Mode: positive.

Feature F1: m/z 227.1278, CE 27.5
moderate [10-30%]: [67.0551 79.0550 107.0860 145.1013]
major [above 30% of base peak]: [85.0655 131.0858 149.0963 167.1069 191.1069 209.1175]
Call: C12H18O4, [M+H]+: 12-hydroxyjasmonic acid or an isomer (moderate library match). C(C=CCCO)C1C(=O)CCC1CC(=O)O. (Fatty Acyls).

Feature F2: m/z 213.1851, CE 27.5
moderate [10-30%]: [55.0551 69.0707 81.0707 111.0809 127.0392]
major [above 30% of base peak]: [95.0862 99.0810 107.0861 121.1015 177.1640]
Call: The ion is C13H25O2+.

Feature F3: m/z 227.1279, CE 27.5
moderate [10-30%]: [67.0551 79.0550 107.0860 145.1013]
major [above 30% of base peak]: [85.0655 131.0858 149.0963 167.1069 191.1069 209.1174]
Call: [M+H]+ of C12H18O4. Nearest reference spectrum 12-hydroxyjasmonic acid, O=C(O)CC1CCC(=O)C1CC=CCCO; the fit is partial, so an isomer is as likely. Compound class: Lipids and lipid-like molecules > Fatty Acyls.

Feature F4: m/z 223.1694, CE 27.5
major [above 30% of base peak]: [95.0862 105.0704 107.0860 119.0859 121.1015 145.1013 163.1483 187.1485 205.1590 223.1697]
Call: The ion is C14H23O2+.

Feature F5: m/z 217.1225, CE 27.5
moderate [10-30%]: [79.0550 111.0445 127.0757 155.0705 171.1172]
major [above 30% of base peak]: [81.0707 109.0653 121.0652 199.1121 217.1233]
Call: The ion is C14H17O2+.

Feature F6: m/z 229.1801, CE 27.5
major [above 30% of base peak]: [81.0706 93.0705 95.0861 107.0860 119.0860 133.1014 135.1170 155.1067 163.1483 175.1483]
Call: Ion C13H25O3+, likely [M+H]+ of C13H24O3; structure open.

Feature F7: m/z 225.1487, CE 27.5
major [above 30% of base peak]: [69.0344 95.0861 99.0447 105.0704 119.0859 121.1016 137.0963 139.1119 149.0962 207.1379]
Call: Ion C13H21O3+, likely [M+H]+ of C13H20O3; structure open.

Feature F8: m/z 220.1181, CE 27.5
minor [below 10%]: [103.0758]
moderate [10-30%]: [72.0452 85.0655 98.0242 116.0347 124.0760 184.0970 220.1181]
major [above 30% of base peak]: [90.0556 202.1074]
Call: Neutral formula C9H17NO5 ([M+H]+); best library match pantothenic acid, SMILES CC(C)(CO)C(O)C(=O)NCCC(=O)O. Class: Organooxygen compounds.

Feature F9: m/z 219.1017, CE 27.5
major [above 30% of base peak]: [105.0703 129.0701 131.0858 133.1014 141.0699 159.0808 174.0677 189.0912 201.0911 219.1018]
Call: The ion is C13H15O3+.

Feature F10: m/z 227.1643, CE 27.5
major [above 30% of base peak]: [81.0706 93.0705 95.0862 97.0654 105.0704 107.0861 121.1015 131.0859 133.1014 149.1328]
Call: The ion is C13H23O3+.

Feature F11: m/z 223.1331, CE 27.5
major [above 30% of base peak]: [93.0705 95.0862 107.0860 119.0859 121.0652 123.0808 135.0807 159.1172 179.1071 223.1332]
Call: The ion is C13H19O3+.

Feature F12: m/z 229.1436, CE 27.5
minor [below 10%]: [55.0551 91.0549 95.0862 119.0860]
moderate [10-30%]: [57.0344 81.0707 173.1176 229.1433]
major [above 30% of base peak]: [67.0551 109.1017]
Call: Ion C12H21O4+, likely [M+H]+ of C12H20O4; structure open.

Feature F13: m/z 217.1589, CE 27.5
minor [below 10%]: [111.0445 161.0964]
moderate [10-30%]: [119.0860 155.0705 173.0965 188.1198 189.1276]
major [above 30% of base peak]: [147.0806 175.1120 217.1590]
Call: The ion is C15H21O+.

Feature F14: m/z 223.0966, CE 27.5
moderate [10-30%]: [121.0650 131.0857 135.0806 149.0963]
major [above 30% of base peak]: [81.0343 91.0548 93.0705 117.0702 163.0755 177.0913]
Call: The ion is C12H15O4+.

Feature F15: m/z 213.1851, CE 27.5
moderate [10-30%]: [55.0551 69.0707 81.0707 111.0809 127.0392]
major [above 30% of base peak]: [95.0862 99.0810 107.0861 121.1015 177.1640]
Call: The ion is C13H25O2+.

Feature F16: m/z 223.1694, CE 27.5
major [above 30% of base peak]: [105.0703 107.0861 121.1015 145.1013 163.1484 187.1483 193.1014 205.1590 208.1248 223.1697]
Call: The ion is C14H23O2+.

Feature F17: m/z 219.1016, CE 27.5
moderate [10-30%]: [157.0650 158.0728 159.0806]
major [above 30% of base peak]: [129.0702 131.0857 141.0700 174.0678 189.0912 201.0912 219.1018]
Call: The ion is C13H15O3+.

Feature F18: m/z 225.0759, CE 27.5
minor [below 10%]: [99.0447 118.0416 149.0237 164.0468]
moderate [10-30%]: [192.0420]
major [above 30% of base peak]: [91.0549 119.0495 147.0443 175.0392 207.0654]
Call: Level 2: Sinapic acid | C11H12O5 | [M+H]+ | COc1cc(C=CC(=O)O)cc(OC)c1O. Compound class: Phenylpropanoids and polyketides > Cinnamic acids and derivatives.

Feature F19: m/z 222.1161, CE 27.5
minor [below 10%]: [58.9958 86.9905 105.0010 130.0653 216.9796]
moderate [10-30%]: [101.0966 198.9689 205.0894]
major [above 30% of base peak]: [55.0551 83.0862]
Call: The ion is C9H20NO3S+.

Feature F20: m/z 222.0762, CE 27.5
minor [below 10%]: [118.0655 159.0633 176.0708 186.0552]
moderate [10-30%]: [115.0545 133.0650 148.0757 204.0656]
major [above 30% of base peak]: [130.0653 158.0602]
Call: Ion C11H12NO4+, likely [M+H]+ of C11H11NO4; structure open.

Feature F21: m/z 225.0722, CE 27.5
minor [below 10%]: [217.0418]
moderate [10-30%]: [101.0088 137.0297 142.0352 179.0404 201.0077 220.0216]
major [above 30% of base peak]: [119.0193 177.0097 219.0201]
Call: Unknown.

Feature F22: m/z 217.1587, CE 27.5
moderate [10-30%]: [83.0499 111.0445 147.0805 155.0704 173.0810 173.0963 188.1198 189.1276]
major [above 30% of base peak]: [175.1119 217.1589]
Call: The ion is C15H21O+.

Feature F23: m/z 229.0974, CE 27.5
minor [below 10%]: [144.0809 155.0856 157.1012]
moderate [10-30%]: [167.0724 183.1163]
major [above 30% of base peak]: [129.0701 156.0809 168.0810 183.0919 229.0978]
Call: The ion is C13H13N2O2+.

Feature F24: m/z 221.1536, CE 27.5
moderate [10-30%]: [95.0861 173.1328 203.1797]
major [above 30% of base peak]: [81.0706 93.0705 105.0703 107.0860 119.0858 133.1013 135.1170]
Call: The ion is C14H21O2+.

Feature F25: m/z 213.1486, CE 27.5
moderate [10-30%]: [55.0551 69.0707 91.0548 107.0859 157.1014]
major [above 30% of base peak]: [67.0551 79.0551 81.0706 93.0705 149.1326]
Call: The ion is C12H21O3+.
Candidates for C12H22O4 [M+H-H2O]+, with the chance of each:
Dodecanedioic acid, O=C(O)CCCCCCCCCCC(=O)O: 13%
none of these: 87%

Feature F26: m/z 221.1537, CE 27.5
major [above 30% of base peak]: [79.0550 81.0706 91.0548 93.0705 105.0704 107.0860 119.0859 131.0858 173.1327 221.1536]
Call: Level 3: related to the [M+H-H2O]+ ion of Walleminone, C=C1CC(O)C(O)C(C)C(=O)CC2C1CC2(C)C, with -CH2 (-14.0157 Da). That gives C14H21O2+. The link is tentative.

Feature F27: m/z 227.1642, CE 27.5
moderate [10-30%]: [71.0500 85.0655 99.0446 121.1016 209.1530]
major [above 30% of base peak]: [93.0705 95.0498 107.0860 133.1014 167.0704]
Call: Ion C13H23O3+, likely [M+H]+ of C13H22O3; structure open.

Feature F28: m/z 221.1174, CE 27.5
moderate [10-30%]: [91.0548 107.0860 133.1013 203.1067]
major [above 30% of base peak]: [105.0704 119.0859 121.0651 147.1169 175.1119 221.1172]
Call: Level 3: related to the [M+H]+ ion of 7alpha-Hydroxydehydrocostus lactone, C=C1CCC2(O)C(=C)C(=O)OC2C2C(=C)CCC12, with -C2H2 (-26.0157 Da). Ion C13H17O3+, neutral C13H16O3. The scaffold is a hypothesis.

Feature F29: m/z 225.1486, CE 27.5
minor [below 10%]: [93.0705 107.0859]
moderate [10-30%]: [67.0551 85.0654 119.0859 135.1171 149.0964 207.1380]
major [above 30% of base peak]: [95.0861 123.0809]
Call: Ion C13H21O3+, likely [M+H]+ of C13H20O3; structure open.

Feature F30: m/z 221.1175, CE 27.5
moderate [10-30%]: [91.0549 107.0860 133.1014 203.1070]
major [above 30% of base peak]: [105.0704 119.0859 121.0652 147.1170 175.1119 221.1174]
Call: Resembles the [M+H]+ spectrum of 7alpha-Hydroxydehydrocostus lactone (C=C1CCC2(O)C(=C)C(=O)OC2C2C(=C)CCC12, m/z 247.1329); the precursor differs by -C2H2. So [M+H]+ of C13H16O3. The scaffold is a hypothesis.

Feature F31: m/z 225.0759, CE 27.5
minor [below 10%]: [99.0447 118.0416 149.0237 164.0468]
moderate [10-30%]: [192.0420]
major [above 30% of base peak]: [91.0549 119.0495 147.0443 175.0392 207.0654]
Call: Level 2: Sinapic acid | C11H12O5 | [M+H]+ | O(C)c1cc(C=CC(=O)O)cc(OC)c1O. Class: Phenylpropanoids and polyketides > Cinnamic acids and derivatives.

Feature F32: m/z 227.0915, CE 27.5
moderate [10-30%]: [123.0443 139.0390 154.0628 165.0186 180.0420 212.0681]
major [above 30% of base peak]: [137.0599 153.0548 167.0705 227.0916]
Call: Ion C11H15O5+, likely [M+H]+ of C11H14O5; structure open.

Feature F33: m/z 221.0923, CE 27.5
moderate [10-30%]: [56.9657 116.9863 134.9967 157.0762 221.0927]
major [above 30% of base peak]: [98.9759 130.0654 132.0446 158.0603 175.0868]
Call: Ion C11H13N2O3+, likely [M+H]+ of C11H12N2O3; structure open.
Candidates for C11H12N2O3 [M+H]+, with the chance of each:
Oxindolylalanine, NC(CC1C(=O)Nc2ccccc21)C(=O)O: 48%
O=C(O)C1CC2c3ccccc3NOC2N1: 8%
O=C(O)C1CC2(O)c3ccccc3NC2N1: 3%
none of these: 41%

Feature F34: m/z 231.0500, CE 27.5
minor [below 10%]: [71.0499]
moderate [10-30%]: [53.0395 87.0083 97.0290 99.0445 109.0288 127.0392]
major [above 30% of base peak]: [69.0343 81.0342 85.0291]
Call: The ion is C9H11O7+.
Candidates, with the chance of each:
O=C(O)CC(=O)OCC1OC(O)C(O)C(O)C1O as [M+H-2H2O]+: 44%
O=C1CC(=O)OC2C(O)C(O)OC(CO1)C2O as [M+H-H2O]+: 5%
none of these: 51%

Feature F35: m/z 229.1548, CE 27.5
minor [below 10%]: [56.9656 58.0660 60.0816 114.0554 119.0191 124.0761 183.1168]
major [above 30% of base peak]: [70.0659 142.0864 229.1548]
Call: The ion is C11H21N2O3+. Likely class: Carboxylic acids and derivatives.
Candidates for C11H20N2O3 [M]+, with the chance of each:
Tmap, CC(C(=O)N1CCCC1C(=O)[O-])[N+](C)(C)C: 30%
none of these: 70%

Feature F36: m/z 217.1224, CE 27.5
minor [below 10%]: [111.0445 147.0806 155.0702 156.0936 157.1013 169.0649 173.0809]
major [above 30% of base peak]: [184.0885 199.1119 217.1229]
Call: The ion is C14H17O2+.

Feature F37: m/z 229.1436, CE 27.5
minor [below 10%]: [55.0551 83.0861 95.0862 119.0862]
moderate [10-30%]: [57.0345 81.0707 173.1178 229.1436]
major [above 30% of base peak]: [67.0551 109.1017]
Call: Ion C12H21O4+, likely [M+H]+ of C12H20O4; structure open.

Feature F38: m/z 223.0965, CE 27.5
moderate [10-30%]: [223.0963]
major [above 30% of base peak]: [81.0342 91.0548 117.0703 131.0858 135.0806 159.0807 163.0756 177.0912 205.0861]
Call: Level 3: related to the [M+H]+ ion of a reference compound, CC(C(=O)O)=C1CCC2(C)CCC(=O)C(C)C2C1=O, with -C3H6 (-42.0470 Da). Formula C12H14O4, [M+H]+. The link is tentative.

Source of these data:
Organism listed for the study: Perilla frutescens
Instrument: Q Exactive
Dataset: Reference metabolome of Perilla frutescens, several tissues, redundant spectra removed
